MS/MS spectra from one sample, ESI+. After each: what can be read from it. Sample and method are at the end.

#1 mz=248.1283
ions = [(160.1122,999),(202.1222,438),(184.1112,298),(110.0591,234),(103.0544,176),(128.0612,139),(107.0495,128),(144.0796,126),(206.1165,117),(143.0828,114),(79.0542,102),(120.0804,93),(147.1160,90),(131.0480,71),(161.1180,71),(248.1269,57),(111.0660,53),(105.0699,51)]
Ion C14H18NO3+, likely [M+H]+ of C14H17NO3; structure open. Likely class: Carboxylic acids and derivatives. Confidence 0.93. Eluted at 4.3 min.
Structure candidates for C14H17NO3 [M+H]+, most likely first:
  2-(4-oxopent-2-en-2-ylamino)-3-phenylpropanoic acid, CC(=O)C=C(C)NC(Cc1ccccc1)C(=O)O, p=44%
  something else, p=56%
Peak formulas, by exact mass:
  248.1269 C14H18NO3+ (precursor)
  206.1165 C12H16NO2+ (C2H2O lost)
  202.1222 C13H16NO+ (CH2O2 lost)
  184.1112 C13H14N+ (CH2O2 + H2O lost)
  160.1122 C11H14N+ (C3H4O3 lost)
  147.1160 C11H15+
  144.0796 C10H10N+
  131.0480 C9H7O+
  120.0804 C8H10N+
  110.0591 C6H8NO+
  107.0495 C7H7O+
  105.0699 C8H9+
  103.0544 C8H7+
  79.0542 C6H7+

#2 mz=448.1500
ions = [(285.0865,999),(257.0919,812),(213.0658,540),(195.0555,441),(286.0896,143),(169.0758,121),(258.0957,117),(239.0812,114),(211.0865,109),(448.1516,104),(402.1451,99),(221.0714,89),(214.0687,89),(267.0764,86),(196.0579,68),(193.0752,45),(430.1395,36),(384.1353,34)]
Ion C24H22N3O6+, likely [M+H]+ of C24H21N3O6; structure open. Confidence 0.98. Eluted at 4.5 min.
Peak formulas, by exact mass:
  448.1516 C24H22N3O6+ (precursor)
  402.1451 C23H20N3O4+ (CH2O2 lost)
  285.0865 C15H13N2O4+
  267.0764 C15H11N2O3+
  257.0919 C14H13N2O3+
  239.0812 C14H11N2O2+
  221.0714 C14H9N2O+
  213.0658 C12H9N2O2+
  211.0865 C13H11N2O+
  195.0555 C12H7N2O+
  193.0752 C13H9N2+
  169.0758 C11H9N2+

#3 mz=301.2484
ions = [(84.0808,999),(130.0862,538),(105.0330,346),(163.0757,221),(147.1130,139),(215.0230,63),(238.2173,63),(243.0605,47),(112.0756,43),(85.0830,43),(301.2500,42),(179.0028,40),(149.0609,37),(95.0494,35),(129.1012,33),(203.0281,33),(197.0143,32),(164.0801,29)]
Tentative: Lys-C10:0 (C16H32N2O3, [M+H]+), C(=O)(CCCCCCCCC)NC(CCCCN)C(=O)O, or a close isomer. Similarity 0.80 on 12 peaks. Eluted at 4.5 min.
Peak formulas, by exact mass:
  301.2500 C16H33N2O3+ (precursor)
  238.2173 C15H28NO+ (CH5NO2 lost)
  147.1130 C6H15N2O2+
  130.0862 C6H12NO2+
  129.1012 C6H13N2O+
  112.0756 C6H10NO+
  84.0808 C5H10N+

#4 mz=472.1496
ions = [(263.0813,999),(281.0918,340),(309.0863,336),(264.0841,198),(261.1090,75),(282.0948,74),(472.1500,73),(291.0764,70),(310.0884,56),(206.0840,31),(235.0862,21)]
Ion C26H22N3O6+, likely [M+H]+ of C26H21N3O6; structure open. Confidence 0.91. Eluted at 4.8 min.
Structure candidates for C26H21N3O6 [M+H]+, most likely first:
  O=C(NC(Cc1ccc(O)cc1)C(=O)O)c1cc2c([nH]c3ccccc32)c(-c2ccc(CO)o2)n1 (in silico), p=21%
  something else, p=79%
Peak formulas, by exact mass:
  472.1500 C26H22N3O6+ (precursor)
  309.0863 C17H13N2O4+
  291.0764 C17H11N2O3+
  281.0918 C16H13N2O3+
  263.0813 C16H11N2O2+

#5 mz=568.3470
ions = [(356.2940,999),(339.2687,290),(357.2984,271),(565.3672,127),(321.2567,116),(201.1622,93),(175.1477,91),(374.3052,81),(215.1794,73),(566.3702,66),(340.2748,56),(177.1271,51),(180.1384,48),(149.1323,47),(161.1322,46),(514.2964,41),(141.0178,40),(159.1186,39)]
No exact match. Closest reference: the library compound, CC(CCC(=O)O)C1CCC2C3CCC4CC(OC5OC(C(=O)O)C(O)C(O)C5O)CCC4(C)C3CC(O)C12C ([M+H]+ 569.3320), shifted by -0.9840 (+HN -O). Ion C30H50NO9+, neutral C30H49NO9. The formula is firmer than the structure. Eluted at 4.8 min.
Peak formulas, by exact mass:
  356.2940 C24H38NO+
  339.2687 C24H35O+
  215.1794 C16H23+
  201.1622 C15H21+
  180.1384 C11H18NO+
  175.1477 C13H19+
  161.1322 C12H17+
  149.1323 C11H17+
  141.0178 C6H5O4+

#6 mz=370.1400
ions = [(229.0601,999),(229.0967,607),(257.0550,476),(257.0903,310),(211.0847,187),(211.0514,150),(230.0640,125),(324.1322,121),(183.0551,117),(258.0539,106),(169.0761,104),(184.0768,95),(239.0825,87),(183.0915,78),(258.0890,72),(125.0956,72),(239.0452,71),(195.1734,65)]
Ion formula probably C19H20N3O5+. Confidence 0.53. Eluted at 5.0 min.
Peak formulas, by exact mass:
  324.1322 C18H18N3O3+ (CH2O2 lost)
  257.0903 C14H13N2O3+
  257.0550 C13H9N2O4+
  239.0825 C14H11N2O2+
  239.0452 C13H7N2O3+
  229.0967 C13H13N2O2+
  229.0601 C12H9N2O3+
  211.0514 C12H7N2O2+
  184.0768 C12H10NO+
  183.0915 C12H11N2+
  183.0551 C11H7N2O+
  169.0761 C11H9N2+
  125.0956 C8H13O+

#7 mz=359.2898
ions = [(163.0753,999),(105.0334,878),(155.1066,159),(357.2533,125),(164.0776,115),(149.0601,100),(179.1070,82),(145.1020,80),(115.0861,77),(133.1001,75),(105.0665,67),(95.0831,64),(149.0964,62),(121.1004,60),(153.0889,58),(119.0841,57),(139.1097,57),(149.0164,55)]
Ion formula C19H39N2O4+; adduct and structure open. Another ion of the same compound would help confirm this. Confidence 0.93. Eluted at 5.2 min.
Peak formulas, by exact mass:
  179.1070 C11H15O2+
  163.0753 C10H11O2+
  155.1066 C9H15O2+
  149.0964 C10H13O+
  149.0601 C9H9O2+
  145.1020 C11H13+
  133.1001 C10H13+
  121.1004 C9H13+
  119.0841 C9H11+
  115.0861 C5H11N2O+
  105.0665 C3H9N2O2+
  105.0334 C7H5O+

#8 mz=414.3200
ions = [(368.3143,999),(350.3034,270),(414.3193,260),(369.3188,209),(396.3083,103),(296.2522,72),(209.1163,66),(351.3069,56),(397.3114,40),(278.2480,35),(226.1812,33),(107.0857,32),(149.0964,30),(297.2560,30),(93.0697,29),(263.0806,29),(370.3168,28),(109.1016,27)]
Ion C23H44NO5+, likely [M+H]+ of C23H43NO5; structure open. Confidence 0.88. Eluted at 5.3 min.
Peak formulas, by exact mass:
  414.3193 C23H44NO5+ (precursor)
  396.3083 C23H42NO4+ (H2O lost)
  368.3143 C22H42NO3+ (CH2O2 lost)
  350.3034 C22H40NO2+ (CH2O2 + H2O lost)
  209.1163 C12H17O3+

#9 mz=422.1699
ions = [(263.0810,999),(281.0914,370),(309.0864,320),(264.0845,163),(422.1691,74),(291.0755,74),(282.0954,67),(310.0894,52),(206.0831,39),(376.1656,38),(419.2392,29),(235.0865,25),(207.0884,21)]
Level 3: related to the [M+H]+ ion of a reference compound, CC(C)CC(NC(=O)c1cc(-c2ccccn2)nc2ccccc12)C(=O)O, with +C2H2O2 (+58.0055 Da). So [M+H]+ of C23H23N3O5. The formula is firmer than the structure. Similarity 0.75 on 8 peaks. Eluted at 5.4 min.
Peak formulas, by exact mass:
  422.1691 C23H24N3O5+ (precursor)
  376.1656 C22H22N3O3+ (CH2O2 lost)
  309.0864 C17H13N2O4+
  291.0755 C17H11N2O3+
  281.0914 C16H13N2O3+
  263.0810 C16H11N2O2+
  235.0865 C15H11N2O+

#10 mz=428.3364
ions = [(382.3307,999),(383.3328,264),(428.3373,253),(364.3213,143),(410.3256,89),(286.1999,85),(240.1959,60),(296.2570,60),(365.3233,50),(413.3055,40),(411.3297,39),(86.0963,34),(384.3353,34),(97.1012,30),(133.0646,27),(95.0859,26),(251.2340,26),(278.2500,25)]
Ion formula probably C24H46NO5+. Confidence 0.80. Eluted at 5.5 min.
Structure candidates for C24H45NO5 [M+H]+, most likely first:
  CCC(C)C(NC(=O)CCCCCCCCCCCCCCCCC(=O)O)C(=O)O (in silico), p=10%
  CC(C)CC(NC(=O)CCCCCCCCCCCCCCCCC(=O)O)C(=O)O (in silico), p=4%
  something else, p=86%
Peak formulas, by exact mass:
  428.3373 C24H46NO5+ (precursor)
  410.3256 C24H44NO4+ (H2O lost)
  382.3307 C23H44NO3+ (CH2O2 lost)
  364.3213 C23H42NO2+ (CH2O2 + H2O lost)
  296.2570 C18H34NO2+
  286.1999 C15H28NO4+
  240.1959 C14H26NO2+

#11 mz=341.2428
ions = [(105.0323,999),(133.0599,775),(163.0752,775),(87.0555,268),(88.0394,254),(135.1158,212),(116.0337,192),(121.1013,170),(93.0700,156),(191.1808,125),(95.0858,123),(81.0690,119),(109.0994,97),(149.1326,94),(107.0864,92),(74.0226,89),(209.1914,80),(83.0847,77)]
Formula only (level 4): C18H32N2O4, [M+H]+. Eluted at 5.8 min.
Peak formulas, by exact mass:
  209.1914 C14H25O+
  191.1808 C14H23+
  163.0752 C10H11O2+
  149.1326 C11H17+
  135.1158 C10H15+
  133.0599 C4H9N2O3+
  121.1013 C9H13+
  116.0337 C4H6NO3+
  107.0864 C8H11+
  105.0323 C7H5O+
  95.0858 C7H11+
  93.0700 C7H9+
  88.0394 C3H6NO2+
  87.0555 C3H7N2O+
  83.0847 C6H11+
  81.0690 C6H9+
  74.0226 C2H4NO2+

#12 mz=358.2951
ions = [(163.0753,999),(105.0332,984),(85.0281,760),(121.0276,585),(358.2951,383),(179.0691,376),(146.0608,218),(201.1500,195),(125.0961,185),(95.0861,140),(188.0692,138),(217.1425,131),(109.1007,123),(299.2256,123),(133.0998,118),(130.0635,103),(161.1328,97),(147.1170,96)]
Ion formula C20H40NO4+; adduct and structure open. Confidence 0.93. Eluted at 6.0 min.
Peak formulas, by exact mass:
  358.2951 C20H40NO4+ (precursor)
  217.1425 C11H21O4+
  201.1500 C11H21O3+
  163.0753 C10H11O2+
  161.1328 C12H17+
  147.1170 C11H15+
  133.0998 C10H13+
  125.0961 C8H13O+
  121.0276 C7H5O2+
  109.1007 C8H13+
  105.0332 C7H5O+
  95.0861 C7H11+
  85.0281 C4H5O2+

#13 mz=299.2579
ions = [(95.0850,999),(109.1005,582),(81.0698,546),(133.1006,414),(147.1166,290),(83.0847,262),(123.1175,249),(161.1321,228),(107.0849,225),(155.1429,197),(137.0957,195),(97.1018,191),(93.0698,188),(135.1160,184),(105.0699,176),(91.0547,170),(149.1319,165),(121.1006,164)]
Ion formula C18H35O3+; adduct and structure open. Likely class: Fatty Acyls. Confidence 1.00. Eluted at 6.1 min.
Peak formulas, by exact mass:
  161.1321 C12H17+
  155.1429 C10H19O+
  149.1319 C11H17+
  147.1166 C11H15+
  137.0957 C9H13O+
  135.1160 C10H15+
  133.1006 C10H13+
  123.1175 C9H15+
  121.1006 C9H13+
  109.1005 C8H13+
  107.0849 C8H11+
  105.0699 C8H9+
  97.1018 C7H13+
  95.0850 C7H11+
  93.0698 C7H9+
  91.0547 C7H7+
  83.0847 C6H11+
  81.0698 C6H9+

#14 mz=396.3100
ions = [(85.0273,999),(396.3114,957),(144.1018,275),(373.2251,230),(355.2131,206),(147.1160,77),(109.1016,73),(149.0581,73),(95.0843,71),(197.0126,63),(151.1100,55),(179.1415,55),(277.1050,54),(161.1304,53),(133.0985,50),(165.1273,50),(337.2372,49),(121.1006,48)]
Fragments are those of a acylcarnitine. Mass fits CAR 16:2, C23H41NO4, as [M+H]+. Eluted at 6.2 min.
Peak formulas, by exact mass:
  396.3114 C23H42NO4+ (precursor)
  337.2372 C20H33O4+ (C3H9N lost)
  179.1415 C12H19O+
  165.1273 C11H17O+
  147.1160 C11H15+
  144.1018 C7H14NO2+
  121.1006 C9H13+
  109.1016 C8H13+
  95.0843 C7H11+
  85.0273 C4H5O2+

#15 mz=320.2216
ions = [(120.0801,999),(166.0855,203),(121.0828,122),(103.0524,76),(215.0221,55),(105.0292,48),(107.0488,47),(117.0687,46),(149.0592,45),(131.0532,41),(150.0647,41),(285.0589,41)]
[M+H]+, C19H29NO3, CCCCCCCCCC(=O)NC(Cc1ccccc1)C(=O)O, Phe-C10:0 [level 2]. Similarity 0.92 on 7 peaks. Eluted at 6.4 min.
Peak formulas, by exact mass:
  166.0855 C9H12NO2+ (*NC(Cc1ccccc1)C(=O)O)
  149.0592 C9H9O2+ (*C(Cc1ccccc1)C(=O)O)
  120.0801 C8H10N+ phenylalanine immonium
  107.0488 C7H7O+

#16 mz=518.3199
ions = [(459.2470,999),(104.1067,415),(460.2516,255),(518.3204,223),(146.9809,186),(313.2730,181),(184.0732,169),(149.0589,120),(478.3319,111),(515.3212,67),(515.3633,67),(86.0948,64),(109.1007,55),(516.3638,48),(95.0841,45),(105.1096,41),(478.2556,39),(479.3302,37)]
Tentative: LPC 16:0 (C24H50NO7P, [M+Na]+). Compound class: lysophosphatidylcholine. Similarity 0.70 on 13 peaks. Eluted at 6.5 min.
Peak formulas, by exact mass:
  518.3204 C24H50NNaO7P+ (precursor)
  459.2470 C21H41NaO7P+ (C3H9N lost)
  313.2730 C19H37O3+
  146.9809 C2H5NaO4P+
  109.1007 C8H13+
  104.1067 C5H14NO+

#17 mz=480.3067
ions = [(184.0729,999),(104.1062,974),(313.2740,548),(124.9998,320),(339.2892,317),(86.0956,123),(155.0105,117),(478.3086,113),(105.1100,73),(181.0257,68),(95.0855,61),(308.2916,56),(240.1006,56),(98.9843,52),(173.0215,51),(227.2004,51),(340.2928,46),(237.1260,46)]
Ion formula C23H47NO7P+; adduct and structure open. Likely class: Glycerophospholipids. Confidence 1.00. Eluted at 6.7 min.
Peak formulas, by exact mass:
  339.2892 C21H39O3+
  313.2740 C19H37O3+
  227.2004 C14H27O2+
  184.0729 C5H15NO4P+
  181.0257 C5H10O5P+
  173.0215 C3H10O6P+
  155.0105 C3H8O5P+
  124.9998 C2H6O4P+
  104.1062 C5H14NO+
  98.9843 H4O4P+
  95.0855 C7H11+
  86.0956 C5H12N+

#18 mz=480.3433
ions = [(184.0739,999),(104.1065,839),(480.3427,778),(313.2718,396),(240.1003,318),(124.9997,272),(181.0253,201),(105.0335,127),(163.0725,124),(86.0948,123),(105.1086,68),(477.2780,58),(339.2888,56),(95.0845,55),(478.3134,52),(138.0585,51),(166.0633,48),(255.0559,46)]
Ion C24H51NO6P+, likely [M+H]+ of C24H50NO6P; structure open. Likely class: Glycerophospholipids. Confidence 0.94. Eluted at 6.7 min.
Peak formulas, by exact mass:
  480.3427 C24H51NO6P+ (precursor)
  339.2888 C21H39O3+
  313.2718 C19H37O3+
  184.0739 C5H15NO4P+
  181.0253 C5H10O5P+
  166.0633 C5H13NO3P+
  124.9997 C2H6O4P+
  105.0335 C7H5O+
  104.1065 C5H14NO+
  95.0845 C7H11+

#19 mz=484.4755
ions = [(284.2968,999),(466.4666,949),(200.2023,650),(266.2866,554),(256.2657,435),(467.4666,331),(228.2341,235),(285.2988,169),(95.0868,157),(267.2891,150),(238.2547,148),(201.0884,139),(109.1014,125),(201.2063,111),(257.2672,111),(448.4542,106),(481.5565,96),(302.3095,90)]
Ion C30H62NO3+, likely [M+H]+ of C30H61NO3; structure open. Likely class: Sphingolipids. Confidence 0.95. Eluted at 9.9 min.
Peak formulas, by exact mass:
  448.4542 C30H58NO+ (2 H2O lost)
  284.2968 C18H38NO+
  266.2866 C18H36N+
  256.2657 C16H34NO+
  238.2547 C16H32N+
  228.2341 C14H30NO+
  200.2023 C12H26NO+
  109.1014 C8H13+
  95.0868 C7H11+

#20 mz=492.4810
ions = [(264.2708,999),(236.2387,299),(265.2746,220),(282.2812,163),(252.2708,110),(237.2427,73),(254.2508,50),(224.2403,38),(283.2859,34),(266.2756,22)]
C32H63NO3, seen as [M+H-H2O]+: Cer 18:1;O2/14:0. Double-bond positions are not determined. Compound class: ceramide. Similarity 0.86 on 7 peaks. Eluted at 10.3 min.
Peak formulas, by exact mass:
  282.2812 C18H36NO+
  264.2708 C18H34N+
  252.2708 C17H34N+

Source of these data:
Species: Homo sapiens
Acquired on: maXis
Preparation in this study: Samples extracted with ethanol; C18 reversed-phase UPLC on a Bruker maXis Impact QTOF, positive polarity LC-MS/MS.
Clinical group: healthy late preterm infant
Method: C18 RP-UPLC maXis Impact positive mode
Material: feces
Keywords: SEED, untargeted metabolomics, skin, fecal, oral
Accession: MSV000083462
